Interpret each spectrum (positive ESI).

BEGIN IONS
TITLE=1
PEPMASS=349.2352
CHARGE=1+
69.070 9 C5H9+
81.070 6 C6H9+
83.086 4 C6H11+
95.085 9 C7H11+
105.070 4 C8H9+
107.086 5 C8H11+
109.101 6 C8H13+
119.085 4 C9H11+
121.101 6
123.080 5 C8H11O+
147.117 4
159.116 5
179.143 13 C12H19O+ loss of C7H15NaO3
349.235 100 precursor
END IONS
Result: Ion formula C19H34NaO4+; adduct and structure open. This ion alone may not settle the call. RT 376 s.

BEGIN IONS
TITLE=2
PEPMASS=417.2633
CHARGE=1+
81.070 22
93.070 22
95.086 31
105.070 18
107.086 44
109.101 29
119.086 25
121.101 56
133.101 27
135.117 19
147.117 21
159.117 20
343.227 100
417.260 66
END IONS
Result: Unassigned. RT 378 s.

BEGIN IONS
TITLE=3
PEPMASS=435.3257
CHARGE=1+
81.070 32 C6H9+
95.086 43 C7H11+
107.086 37 C8H11+
109.101 47 C8H13+
119.086 29 C9H11+
121.101 38
133.101 29
145.101 26
147.117 31
157.101 26
159.117 33
173.132 27
187.148 26
435.331 100
END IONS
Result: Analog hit: enoxolone | CC1(C(=O)O)CCC2(C)CCC3(C)C(=CC(=O)C4C5(C)CCC(O)C(C)(C)C5CCC43C)C2C1 | [M+H-H2O]+ | delta -18.0106 | -H2O. Ion formula C30H43O2+. Treat the relationship as a lead only. RT 379 s.

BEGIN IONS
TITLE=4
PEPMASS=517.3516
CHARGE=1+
95.086 54 C7H11+
107.086 81 C8H11+
109.101 50 C8H13+
121.101 57
149.133 65
175.148 100
185.133 43 C14H17+
187.148 54
199.148 54 C15H19+
211.148 76 C16H19+
213.164 79 C16H21+
221.154 46
231.175 82 C16H23O+
407.295 59
END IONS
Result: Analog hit: 3-O-Acetyl-16alpha-hydroxytrametenolic acid | CC(=O)OC1CCC2(C)C3=C(CCC2C1(C)C)C1(C)CC(O)C(C(CCC=C(C)C)C(=O)O)C1(C)CC3 | [M+H]+ | delta +1.9793 | +O -CH2. Formula C31H48O6, [M+H]+. Treat the relationship as a lead only. RT 383 s.

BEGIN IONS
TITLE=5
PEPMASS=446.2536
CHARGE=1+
95.049 45 C6H7O+
102.055 92 C4H8NO2+
119.086 45 C9H11+
120.066 45 C4H10NO3+
175.148 41
241.195 43 C18H25+
253.195 32 C19H25+ loss of C6H11NO6
281.190 49 C20H25O+ loss of C5H11NO5
291.175 44
309.185 81 C21H25O2+ loss of C4H11NO4
327.196 82 C21H27O3+ loss of C4H9NO3
400.247 35 C24H34NO4+ loss of CH2O2
428.243 61 C25H34NO5+ loss of H2O
446.252 100 precursor
END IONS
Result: Ion formula C25H36NO6+; adduct and structure open. RT 384 s.

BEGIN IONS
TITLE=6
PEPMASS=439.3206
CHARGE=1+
81.070 56 C6H9+
95.086 99 C7H11+
107.086 71 C8H11+
109.101 100 C8H13+
119.086 66 C9H11+
121.101 75
133.101 65
147.117 60
187.148 67
189.164 87 C14H21+
191.179 55 C14H23+
201.164 57 C15H21+
203.180 76 C15H23+
233.190 67
END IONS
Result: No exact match. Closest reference: 3-Hydroxy-11-ursen-28,13-olide, CC1CCC23CCC4(C)C5(C)CCC6C(C)(C)C(O)CCC6(C)C5C=CC4(OC2=O)C3C1C ([M+H]+ 455.3520), shifted by -16.0313 (-CH4). Likely C29H42O3, observed as [M+H]+. The scaffold is a hypothesis. RT 387 s.

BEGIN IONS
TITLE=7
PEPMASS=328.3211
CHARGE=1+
57.070 80 C4H9+
69.070 59 C5H9+
71.086 69 C5H11+
81.070 29 C6H9+
83.086 52 C6H11+
85.101 56 C6H13+
95.085 40 C7H11+
97.101 44 C7H13+
111.117 42 C8H15+
149.132 23
268.300 35 C18H38N+ loss of C2H4O2
293.284 25 C20H37O+ loss of H2O + NH3
311.295 90 C20H39O2+ loss of NH3
328.323 100 precursor
END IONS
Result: Likely formula C20H41NO2 ([M+H]+, ion C20H42NO2+). Likely class: Fatty Acyls. RT 387 s.

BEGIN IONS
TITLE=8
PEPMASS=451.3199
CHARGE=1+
81.070 46 C6H9+
95.085 70 C7H11+
107.086 58 C8H11+
109.101 51 C8H13+
119.086 53 C9H11+
121.101 57
133.101 52
145.101 43
159.117 43
173.133 54
187.148 46
201.164 58 C15H21+
213.163 49 C16H21+
391.300 100
END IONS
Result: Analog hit: 3-Hydroxy-11-ursen-28,13-olide | CC1CCC23CCC4(C)C5(C)CCC6C(C)(C)C(O)CCC6(C)C5C=CC4(OC2=O)C3C1C | [M+H-H2O]+ | delta +13.9793 | +O -H2. That gives C30H43O3+. Treat the relationship as a lead only. RT 390 s.

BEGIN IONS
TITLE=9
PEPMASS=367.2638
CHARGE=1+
81.070 24 C6H9+
93.070 16 C7H9+
95.086 52 C7H11+
107.086 22 C8H11+
109.101 29 C8H13+
119.086 17 C9H11+
121.101 29
133.101 15
145.102 17
157.101 14
159.117 19
171.117 14
321.258 51 C24H33+ loss of CH2O2
367.263 100 precursor
END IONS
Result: Ion formula probably C25H35O2+. RT 392 s.

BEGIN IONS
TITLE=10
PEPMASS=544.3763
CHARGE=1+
60.081 6 C3H10N+
81.070 1
86.097 26 C5H12N+
95.086 1
104.107 12 C5H14NO+
125.000 11 C2H6O4P+
184.074 100 C5H15NO4P+
544.377 13 precursor
END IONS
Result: Ion formula C29H55NO6P+; adduct and structure open. RT 393 s.
Possible structures for C29H55NO6P [M]+ (probability): CC1CC=CCCC=CCCCCCCCCCCCCC(OP(=O)(O)OCC[N+](C)(C)C)CC(=O)O1, p=0.11 | other, p=0.89

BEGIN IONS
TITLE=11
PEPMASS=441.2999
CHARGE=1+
69.070 58 C5H9+
81.070 69 C6H9+
83.086 46 C6H11+
95.086 100 C7H11+
107.086 63 C8H11+
109.101 88 C8H13+
119.086 46 C9H11+
121.101 60
123.117 54
133.101 55
135.117 49
147.117 45
159.117 38
161.133 39
END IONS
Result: Level 3: related to the [M+H]+ ion of 11-Keto-beta-boswellic acid, CC1CCC2(C)CCC3(C)C(=C2C1C)CC(=O)C1C2(C)CCC(O)C(C)(C(=O)O)C2CCC13C, with -C2H6 (-30.0470 Da). So [M+H]+ of C28H40O4. The scaffold is a hypothesis. RT 396 s.

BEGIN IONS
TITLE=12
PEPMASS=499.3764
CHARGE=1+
69.070 9 C5H9+
81.070 14 C6H9+
93.070 11 C7H9+
95.086 19 C7H11+
107.085 16 C8H11+
109.101 19 C8H13+
119.086 14 C9H11+
121.101 16
123.117 9
133.101 11
135.117 13
147.117 9
327.290 19
499.375 100 precursor
END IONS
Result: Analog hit: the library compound | COC(=O)C1(C)CCC2(C)CCC3(C)C(=C2C1)CC(=O)C1C2(C)CCC(O)C(C)(C)C2CCC13C | [M+H]+ | delta +14.0157 | +CH2. Ion C32H51O4+, neutral C32H50O4. The formula is firmer than the structure. RT 399 s.

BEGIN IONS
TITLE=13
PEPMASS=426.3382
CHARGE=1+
57.070 17 C4H9+
69.070 74 C5H9+
81.070 26 C6H9+
83.086 25 C6H11+
85.065 19 C5H9O+
95.086 31 C7H11+
107.085 18 C8H11+
109.101 27 C8H13+
121.101 29
123.117 14
133.101 17
135.117 15
302.212 16 C19H28NO2+ loss of C9H16
426.339 100 precursor
END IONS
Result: Level 4: C28H44NO2+. RT 400 s.

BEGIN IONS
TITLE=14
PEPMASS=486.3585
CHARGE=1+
95.086 24 C7H11+
107.086 38 C8H11+
109.101 29 C8H13+
121.101 26
133.101 29
149.133 49
175.148 80
187.148 40
189.164 51 C14H21+
201.164 62 C15H21+
213.164 90 C16H21+
215.180 100 C16H23+
391.300 24 C28H39O+ loss of C2H9NO3
409.311 47 C28H41O2+ loss of C2H7NO2
END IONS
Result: Ion formula probably C30H48NO4+. RT 401 s.

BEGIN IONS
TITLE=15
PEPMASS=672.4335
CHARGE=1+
72.081 100 C4H10N+
86.097 46 C5H12N+
120.081 13 C8H10N+
166.086 14 C9H12NO2+
185.129 8 C9H17N2O2+
185.165 7 C10H21N2O+
196.169 6 C12H22NO+
213.160 7 C11H21N2O2+
224.165 10 C13H22NO2+
237.124 10 C12H17N2O3+
295.239 10 C17H31N2O2+
323.233 37 C18H31N2O3+
341.243 13 C18H33N2O4+
436.317 14 C24H42N3O4+
END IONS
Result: Likely formula C36H57N5O7 ([M+H]+, ion C36H58N5O7+). Likely class: Peptidomimetics. RT 402 s.

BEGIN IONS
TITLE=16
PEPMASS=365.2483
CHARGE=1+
81.070 14 C6H9+
93.070 14 C7H9+
95.086 18 C7H11+
107.086 17 C8H11+
109.101 16 C8H13+
119.086 15 C9H11+
121.101 14
133.101 17
135.081 14 C9H11O+
145.101 14
159.117 14
173.133 12
347.237 19 C25H31O+ loss of H2O
365.248 100 precursor
END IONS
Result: Ion formula probably C25H33O2+. RT 405 s.

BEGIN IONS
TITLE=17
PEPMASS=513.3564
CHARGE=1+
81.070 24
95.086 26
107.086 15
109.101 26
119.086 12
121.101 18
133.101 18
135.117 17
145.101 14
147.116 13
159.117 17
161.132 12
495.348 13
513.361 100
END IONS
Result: Unassigned. RT 406 s.

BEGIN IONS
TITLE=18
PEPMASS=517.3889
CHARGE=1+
81.070 8 C6H9+
93.070 7 C7H9+
95.086 15 C7H11+
107.086 13 C8H11+
109.101 15 C8H13+
119.085 10 C9H11+
121.065 10 C8H9O+
121.101 15
133.101 11
135.117 9
147.117 11
149.097 7 C10H13O+
161.133 9
517.392 100 precursor
END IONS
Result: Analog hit: a known compound | CC(C(O)C=CC(C)(C)O)C1CCC2(C)C3C(=O)C=C4C(CCC(O)C4(C)C)C3(C)CCC12C | [M+H]+ | delta +44.0262 | +C2H4O. Likely C32H52O5, observed as [M+H]+. The link is tentative. RT 406 s.

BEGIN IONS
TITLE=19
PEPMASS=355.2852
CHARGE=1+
57.070 67 C4H9+
67.055 33 C5H7+
69.070 51 C5H9+
71.086 64 C5H11+
81.070 80 C6H9+
83.086 47 C6H11+
85.101 38 C6H13+
95.086 100 C7H11+
97.101 42 C7H13+
107.086 24 C8H11+
109.101 69 C8H13+
121.101 28
123.117 32
133.101 27
END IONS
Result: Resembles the [M+H]+ spectrum of MG 18:1 (m/z 357.2999); the precursor differs by -H2. Ion C21H39O4+, neutral C21H38O4. Suggests two fewer hydrogens (one more ring or double bond). The link is tentative. RT 408 s.

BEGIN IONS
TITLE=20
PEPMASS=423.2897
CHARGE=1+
95.086 50 C7H11+
107.086 31 C8H11+
109.101 37 C8H13+
119.086 29 C9H11+
121.101 32
131.086 34
133.101 28
161.133 32
187.112 54 C13H15O+
189.164 34 C14H21+
203.180 35
227.180 36
377.283 36 C27H37O+ loss of CH2O2
423.286 100 precursor
END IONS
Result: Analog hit: enoxolone | CC1(C(=O)O)CCC2(C)CCC3(C)C(=CC(=O)C4C5(C)CCC(O)C(C)(C)C5CCC43C)C2C1 | [M+H-H2O]+ | delta -30.0470 | -C2H6. That gives C28H39O3+. The scaffold is a hypothesis. RT 409 s.

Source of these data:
Source given for the study: environmental samples
Acquired on: Q Exactive
Sample: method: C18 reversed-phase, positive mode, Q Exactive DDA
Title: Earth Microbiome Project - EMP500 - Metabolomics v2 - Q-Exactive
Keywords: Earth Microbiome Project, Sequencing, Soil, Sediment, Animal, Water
